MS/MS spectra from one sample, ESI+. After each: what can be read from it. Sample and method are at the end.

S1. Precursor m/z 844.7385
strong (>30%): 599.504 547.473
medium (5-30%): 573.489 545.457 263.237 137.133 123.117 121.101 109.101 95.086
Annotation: [M+NH4]+ of TG 50:4, C53H94O6 (rule-based lipid annotation). Retention 26.7 min.
Annotated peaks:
599.504 = C39H67O4+
573.489 = C37H65O4+
547.473 = C35H63O4+
545.457 = C35H61O4+
263.237 = C18H31O+
137.133 = C10H17+
123.117 = C9H15+
121.101 = C9H13+
109.101 = C8H13+
95.086 = C7H11+

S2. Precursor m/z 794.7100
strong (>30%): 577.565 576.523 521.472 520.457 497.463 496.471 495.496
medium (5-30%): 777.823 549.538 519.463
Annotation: No confident match or formula. Retention 26.8 min.

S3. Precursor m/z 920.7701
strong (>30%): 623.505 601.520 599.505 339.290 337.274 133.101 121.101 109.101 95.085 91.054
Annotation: [M+NH4]+ of TG 56:8, C59H98O6 (rule-based lipid annotation). Retention 26.8 min.
Annotated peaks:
623.505 = C41H67O4+
601.520 = C39H69O4+
599.505 = C39H67O4+
339.290 = C21H39O3+
337.274 = C21H37O3+
133.101 = C10H13+
121.101 = C9H13+
109.101 = C8H13+
95.085 = C7H11+
91.054 = C7H7+

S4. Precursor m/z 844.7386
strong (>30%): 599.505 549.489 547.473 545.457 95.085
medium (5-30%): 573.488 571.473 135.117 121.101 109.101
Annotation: [M+NH4]+ of TG 50:4, C53H94O6 (rule-based lipid annotation). Sum composition; the individual chains are not resolved. Retention 26.9 min.
Annotated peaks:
599.505 = C39H67O4+
573.488 = C37H65O4+
571.473 = C37H63O4+
549.489 = C35H65O4+
547.473 = C35H63O4+
545.457 = C35H61O4+
135.117 = C10H15+
121.101 = C9H13+
109.101 = C8H13+
95.085 = C7H11+

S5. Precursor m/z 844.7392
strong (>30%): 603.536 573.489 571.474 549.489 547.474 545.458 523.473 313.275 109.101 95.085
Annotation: [M+NH4]+ of TG 50:4, C53H94O6 (rule-based lipid annotation). Retention 27.0 min.
Annotated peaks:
603.536 = C39H71O4+
573.489 = C37H65O4+
571.474 = C37H63O4+
549.489 = C35H65O4+
547.474 = C35H63O4+
545.458 = C35H61O4+
523.473 = C33H63O4+
313.275 = C19H37O3+
109.101 = C8H13+
95.085 = C7H11+

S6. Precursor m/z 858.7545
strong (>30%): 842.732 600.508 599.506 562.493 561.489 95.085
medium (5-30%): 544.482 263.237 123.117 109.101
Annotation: Level 3: TG 51:4 | C54H96O6 | [M+NH4]+. Retention 27.0 min.
Annotated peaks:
599.506 = C39H67O4+
561.489 = C36H65O4+
263.237 = C18H31O+
123.117 = C9H15+
109.101 = C8H13+
95.085 = C7H11+

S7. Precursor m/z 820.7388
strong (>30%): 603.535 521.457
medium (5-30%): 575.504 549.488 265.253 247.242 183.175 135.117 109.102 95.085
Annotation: Level 3: TG 48:2 | C51H94O6 | [M+NH4]+. Retention 27.1 min.
Annotated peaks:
603.535 = C39H71O4+
575.504 = C37H67O4+
549.488 = C35H65O4+
521.457 = C33H61O4+
265.253 = C18H33O+
247.242 = C18H31+
183.175 = C12H23O+
135.117 = C10H15+
109.102 = C8H13+
95.085 = C7H11+

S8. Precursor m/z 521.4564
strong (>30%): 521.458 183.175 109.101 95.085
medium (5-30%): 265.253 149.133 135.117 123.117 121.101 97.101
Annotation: The ion is C33H61O4+. Class: Glycerolipids. Retention 27.2 min.
Annotated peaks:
521.458 = C33H61O4+ precursor
265.253 = C18H33O+
183.175 = C12H23O+
149.133 = C11H17+
135.117 = C10H15+
123.117 = C9H15+
121.101 = C9H13+
109.101 = C8H13+
97.101 = C7H13+
95.085 = C7H11+

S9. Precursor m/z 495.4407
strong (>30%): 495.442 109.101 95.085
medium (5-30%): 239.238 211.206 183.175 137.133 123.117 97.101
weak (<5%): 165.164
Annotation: The ion is C31H59O4+. Class: Glycerolipids. Retention 27.2 min.
Annotated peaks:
495.442 = C31H59O4+ precursor
239.238 = C16H31O+
211.206 = C14H27O+
183.175 = C12H23O+
165.164 = C12H21+
137.133 = C10H17+
123.117 = C9H15+
109.101 = C8H13+
97.101 = C7H13+
95.085 = C7H11+

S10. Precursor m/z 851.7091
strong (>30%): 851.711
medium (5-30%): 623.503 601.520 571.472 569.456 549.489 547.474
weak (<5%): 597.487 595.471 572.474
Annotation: Likely formula C53H96O6 ([M+Na]+, ion C53H96NaO6+). Class: Glycerolipids. Retention 27.2 min.
Annotated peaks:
851.711 = C53H96NaO6+ precursor
623.503 = C39H68NaO4+
595.471 = C37H64NaO4+
549.489 = C35H65O4+
547.474 = C35H63O4+

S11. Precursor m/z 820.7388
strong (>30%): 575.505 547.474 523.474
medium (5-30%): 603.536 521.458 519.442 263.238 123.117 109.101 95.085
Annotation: Level 3: TG 48:2 | C51H94O6 | [M+NH4]+. Retention 27.3 min.
Annotated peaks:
603.536 = C39H71O4+
575.505 = C37H67O4+
547.474 = C35H63O4+
523.474 = C33H63O4+
521.458 = C33H61O4+
519.442 = C33H59O4+
263.238 = C18H31O+
123.117 = C9H15+
109.101 = C8H13+
95.085 = C7H11+

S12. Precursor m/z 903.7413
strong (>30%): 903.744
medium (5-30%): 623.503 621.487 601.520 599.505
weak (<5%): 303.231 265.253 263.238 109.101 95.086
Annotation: Likely formula C57H100O6 ([M+Na]+, ion C57H100NaO6+). Class: Glycerolipids. Retention 27.3 min.
Annotated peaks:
903.744 = C57H100NaO6+ precursor
599.505 = C39H67O4+
265.253 = C18H33O+
263.238 = C18H31O+
109.101 = C8H13+
95.086 = C7H11+

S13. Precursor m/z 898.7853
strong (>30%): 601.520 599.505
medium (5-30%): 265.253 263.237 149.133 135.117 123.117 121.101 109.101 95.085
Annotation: Level 3: TG 54:5 | C57H100O6 | [M+NH4]+. Only the total of carbons and double bonds is known. Retention 27.3 min.
Annotated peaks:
601.520 = C39H69O4+
599.505 = C39H67O4+
265.253 = C18H33O+
263.237 = C18H31O+
149.133 = C11H17+
135.117 = C10H15+
123.117 = C9H15+
121.101 = C9H13+
109.101 = C8H13+
95.085 = C7H11+

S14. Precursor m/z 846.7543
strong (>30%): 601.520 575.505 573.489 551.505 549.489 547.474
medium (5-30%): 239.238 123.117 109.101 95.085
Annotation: Lipid: TG 50:3 (C53H96O6, [M+NH4]+). Retention 27.4 min.
Annotated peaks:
601.520 = C39H69O4+
575.505 = C37H67O4+
573.489 = C37H65O4+
551.505 = C35H67O4+
549.489 = C35H65O4+
547.474 = C35H63O4+
239.238 = C16H31O+
123.117 = C9H15+
109.101 = C8H13+
95.085 = C7H11+

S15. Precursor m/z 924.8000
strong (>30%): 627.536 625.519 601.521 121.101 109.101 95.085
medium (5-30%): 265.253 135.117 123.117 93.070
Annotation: triacylglycerol; TG 56:6; C59H102O6; [M+NH4]+. Retention 27.4 min.
Annotated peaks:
627.536 = C41H71O4+
625.519 = C41H69O4+
601.521 = C39H69O4+
265.253 = C18H33O+
135.117 = C10H15+
123.117 = C9H15+
121.101 = C9H13+
109.101 = C8H13+
95.085 = C7H11+
93.070 = C7H9+

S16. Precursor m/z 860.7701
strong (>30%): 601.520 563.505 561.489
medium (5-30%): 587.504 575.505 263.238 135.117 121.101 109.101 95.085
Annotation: Level 3: TG 51:3 | C54H98O6 | [M+NH4]+. Only the total of carbons and double bonds is known. Retention 27.5 min.
Annotated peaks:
601.520 = C39H69O4+
587.504 = C38H67O4+
575.505 = C37H67O4+
563.505 = C36H67O4+
561.489 = C36H65O4+
263.238 = C18H31O+
135.117 = C10H15+
121.101 = C9H13+
109.101 = C8H13+
95.085 = C7H11+

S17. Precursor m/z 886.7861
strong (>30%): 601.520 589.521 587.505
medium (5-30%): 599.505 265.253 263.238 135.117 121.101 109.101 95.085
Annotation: Lipid: TG 53:4 (C56H100O6, [M+NH4]+). Retention 27.5 min.
Annotated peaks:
601.520 = C39H69O4+
599.505 = C39H67O4+
589.521 = C38H69O4+
587.505 = C38H67O4+
265.253 = C18H33O+
263.238 = C18H31O+
135.117 = C10H15+
121.101 = C9H13+
109.101 = C8H13+
95.085 = C7H11+

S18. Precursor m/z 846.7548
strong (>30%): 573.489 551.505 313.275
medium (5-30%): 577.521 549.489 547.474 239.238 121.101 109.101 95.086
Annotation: triacylglycerol; TG 50:3; C53H96O6; [M+NH4]+. Retention 27.5 min.
Annotated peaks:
577.521 = C37H69O4+
573.489 = C37H65O4+
551.505 = C35H67O4+
549.489 = C35H65O4+
547.474 = C35H63O4+
313.275 = C19H37O3+
239.238 = C16H31O+
121.101 = C9H13+
109.101 = C8H13+
95.086 = C7H11+

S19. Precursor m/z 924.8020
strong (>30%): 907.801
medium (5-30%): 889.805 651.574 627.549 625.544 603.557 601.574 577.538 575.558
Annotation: The ion is C59H106NO6+. Retention 27.6 min.
Annotated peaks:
907.801 = C59H105NO5+•
651.574 = C44H75O3+
625.544 = C41H71NO3+•
603.557 = C36H75O6+
601.574 = C44H73+
577.538 = C41H69O+
575.558 = C42H71+

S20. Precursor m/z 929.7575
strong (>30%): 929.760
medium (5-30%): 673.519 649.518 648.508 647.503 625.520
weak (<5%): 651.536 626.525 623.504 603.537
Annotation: Best ion formula, uncertain: C59H102NaO6+. Retention 27.6 min.
Annotated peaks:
929.760 = C59H102NaO6+ precursor
673.519 = C43H70NaO4+
651.536 = C43H71O4+
603.537 = C39H71O4+

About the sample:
Organism: Homo sapiens
Acquired on: LTQ Velos ETD
Method: LC-MS/MS lipidomics, positive mode
Material: blood plasma
Dataset: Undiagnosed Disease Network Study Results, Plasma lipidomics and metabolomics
